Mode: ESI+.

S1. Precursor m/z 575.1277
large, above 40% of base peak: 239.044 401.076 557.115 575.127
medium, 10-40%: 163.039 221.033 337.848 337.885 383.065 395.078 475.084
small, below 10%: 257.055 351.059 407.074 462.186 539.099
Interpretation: No annotation. RT 2.0 min.

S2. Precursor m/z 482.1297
large, above 40% of base peak: 123.044 [C7H7O2+] 313.055 [C13H13O9+]
medium, 10-40%: 267.050 [C12H11O7+] 277.034 [C13H9O7+] 295.045 [C13H11O8+] 297.061 [C13H13O8+] 447.091
small, below 10%: 121.065 [C8H9O+] 165.054 [C9H9O3+] 223.023 233.044 [C12H9O5+] 249.039 [C12H9O6+] 261.039 [C13H9O6+] 279.048 325.055 [C14H13O9+] 429.084 [C21H17O10+ (2 H2O + NH3 lost)] 465.104 [C21H21O12+ (NH3 lost)]
Interpretation: C21H24NO12+; most likely C21H20O12 as [M+NH4]+. No structure assigned. Likely class: Flavonoids. RT 2.0 min.

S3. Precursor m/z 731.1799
large, above 40% of base peak: 377.084 [C16H18NaO9+]
medium, 10-40%: 185.021 [C9H6NaO3+] 215.052 [C7H12NaO6+]
small, below 10%: 377.038
Interpretation: The ion is C32H36NaO18+. Likely class: Organooxygen compounds. RT 2.0 min.

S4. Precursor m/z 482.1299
large, above 40% of base peak: 123.044 [C7H7O2+] 313.055 [C13H13O9+]
medium, 10-40%: 128.071 267.050 [C12H11O7+] 295.044 [C13H11O8+] 297.060 [C13H13O8+] 447.092 [C21H19O11+ (H2O + NH3 lost)]
small, below 10%: 121.065 [C8H9O+] 163.039 [C9H7O3+] 233.044 [C12H9O5+] 261.039 [C13H9O6+] 277.034 [C13H9O7+] 279.050 [C13H11O7+] 325.056 [C14H13O9+] 337.912 429.079
Interpretation: The ion is C21H24NO12+. Likely class: Flavonoids. RT 2.0 min.

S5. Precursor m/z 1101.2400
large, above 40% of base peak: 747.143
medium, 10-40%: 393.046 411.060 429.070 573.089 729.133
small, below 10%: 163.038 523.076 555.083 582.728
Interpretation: Unassigned. RT 2.1 min.

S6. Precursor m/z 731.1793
large, above 40% of base peak: 377.084 [C16H18NaO9+]
medium, 10-40%: 185.021 [C9H6NaO3+] 215.052 [C7H12NaO6+]
small, below 10%: 163.039 [C9H7O3+] 197.042 [C7H10NaO5+]
Interpretation: The ion is C32H36NaO18+. RT 2.1 min.

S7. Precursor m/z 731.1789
large, above 40% of base peak: 377.084 [C16H18NaO9+]
medium, 10-40%: 185.021 [C9H6NaO3+] 215.053 [C7H12NaO6+]
small, below 10%: 163.039 [C9H7O3+]
Interpretation: The ion is C32H36NaO18+. RT 2.1 min.

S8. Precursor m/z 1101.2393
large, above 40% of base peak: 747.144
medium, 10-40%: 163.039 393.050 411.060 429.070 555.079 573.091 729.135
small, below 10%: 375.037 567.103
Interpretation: Not annotated. RT 2.1 min.

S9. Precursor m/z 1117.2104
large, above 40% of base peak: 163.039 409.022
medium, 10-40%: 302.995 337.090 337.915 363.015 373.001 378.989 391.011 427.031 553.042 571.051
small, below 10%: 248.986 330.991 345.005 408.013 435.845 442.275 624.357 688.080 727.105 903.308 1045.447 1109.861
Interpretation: Not annotated. RT 2.1 min.

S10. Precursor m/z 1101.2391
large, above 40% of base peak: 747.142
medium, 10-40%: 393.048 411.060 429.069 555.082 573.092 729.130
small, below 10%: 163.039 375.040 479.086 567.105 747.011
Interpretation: No annotation. RT 2.2 min.

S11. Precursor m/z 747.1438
large, above 40% of base peak: 163.039 [C9H7O3+] 411.059 429.070 747.143 [C25H30F3N4O19+ precursor]
medium, 10-40%: 375.041 393.047 523.079 555.080 573.088 729.134 [C25H28F3N4O18+ (H2O lost)]
small, below 10%: 237.007 273.029 345.934 349.021 365.054 398.720 505.059 524.088 549.093 578.961 [C13H6F3N4O19+] 585.116 686.403
Interpretation: Level 4: C25H30F3N4O19+. Possibly an in-source product of S10. RT 2.2 min.

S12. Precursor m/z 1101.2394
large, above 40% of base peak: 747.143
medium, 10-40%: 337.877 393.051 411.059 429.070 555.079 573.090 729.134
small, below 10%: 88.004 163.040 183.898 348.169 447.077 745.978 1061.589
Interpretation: Unknown. RT 2.2 min.

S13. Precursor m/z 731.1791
large, above 40% of base peak: 377.084 [C16H18NaO9+]
medium, 10-40%: 185.021 [C9H6NaO3+] 215.053 [C7H12NaO6+]
small, below 10%: 163.039 [C9H7O3+] 197.042 [C7H10NaO5+] 359.074 [C16H16NaO8+]
Interpretation: The ion is C32H36NaO18+. Likely class: Organooxygen compounds. RT 2.2 min.

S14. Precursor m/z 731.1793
large, above 40% of base peak: 377.084
medium, 10-40%: 185.021 [C9H6NaO3+] 215.053 [C7H12NaO6+]
small, below 10%: 121.083 163.039 [C9H7O3+] 197.042 [C7H10NaO5+] 337.837 337.875 359.069 420.371 525.330
Interpretation: The ion is C32H36NaO18+. Likely class: Organooxygen compounds. RT 2.2 min.

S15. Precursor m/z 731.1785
large, above 40% of base peak: 377.084 [C16H18NaO9+]
medium, 10-40%: 185.021 [C9H6NaO3+] 215.053 [C7H12NaO6+]
small, below 10%: 163.039 [C9H7O3+] 197.042 [C7H10NaO5+] 359.073 [C16H16NaO8+]
Interpretation: The ion is C32H36NaO18+. Likely class: Organooxygen compounds. RT 2.3 min.

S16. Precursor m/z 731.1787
large, above 40% of base peak: 377.084 [C16H18NaO9+]
medium, 10-40%: 185.021 [C9H6NaO3+] 215.052 [C7H12NaO6+]
small, below 10%: 359.073
Interpretation: The ion is C32H36NaO18+. Likely class: Organooxygen compounds. RT 2.4 min.

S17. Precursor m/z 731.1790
large, above 40% of base peak: 377.084 [C16H18NaO9+]
medium, 10-40%: 185.021 [C9H6NaO3+] 215.053 [C7H12NaO6+]
small, below 10%: 163.039 [C9H7O3+] 197.042 [C7H10NaO5+] 359.073 [C16H16NaO8+]
Interpretation: The ion is C32H36NaO18+. Likely class: Organooxygen compounds. RT 2.4 min.

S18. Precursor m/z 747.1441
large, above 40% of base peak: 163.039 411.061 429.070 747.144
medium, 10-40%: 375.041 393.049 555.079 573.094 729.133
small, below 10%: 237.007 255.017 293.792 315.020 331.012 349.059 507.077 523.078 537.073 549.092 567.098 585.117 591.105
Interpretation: Unknown. RT 2.5 min.

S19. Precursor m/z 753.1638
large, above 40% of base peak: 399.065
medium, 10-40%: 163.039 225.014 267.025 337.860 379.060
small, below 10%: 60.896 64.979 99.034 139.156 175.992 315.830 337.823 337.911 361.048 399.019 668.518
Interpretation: Unknown. RT 2.5 min.

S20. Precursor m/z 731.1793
large, above 40% of base peak: 377.084 [C16H18NaO9+]
medium, 10-40%: 185.021 [C9H6NaO3+] 215.052 [C7H12NaO6+]
small, below 10%: 359.073
Interpretation: The ion is C32H36NaO18+. Likely class: Organooxygen compounds. RT 2.5 min.

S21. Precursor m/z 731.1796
large, above 40% of base peak: 377.084 [C16H18NaO9+]
medium, 10-40%: 185.021 [C9H6NaO3+] 215.053 [C7H12NaO6+]
small, below 10%: 359.074 [C16H16NaO8+]
Interpretation: The ion is C32H36NaO18+. Likely class: Organooxygen compounds. RT 2.5 min.

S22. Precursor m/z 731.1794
large, above 40% of base peak: 377.084 [C16H18NaO9+]
medium, 10-40%: 185.021 [C9H6NaO3+] 215.053 [C7H12NaO6+]
small, below 10%: 163.039 [C9H7O3+] 197.042 [C7H10NaO5+] 359.074 [C16H16NaO8+]
Interpretation: The ion is C32H36NaO18+. Likely class: Organooxygen compounds. RT 2.6 min.

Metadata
Species: Rhaphiolepis umbellata
Instrument: Orbitrap Fusion
Sample: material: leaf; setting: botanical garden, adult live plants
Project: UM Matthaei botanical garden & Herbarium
Keywords: Plant peptides
Accession: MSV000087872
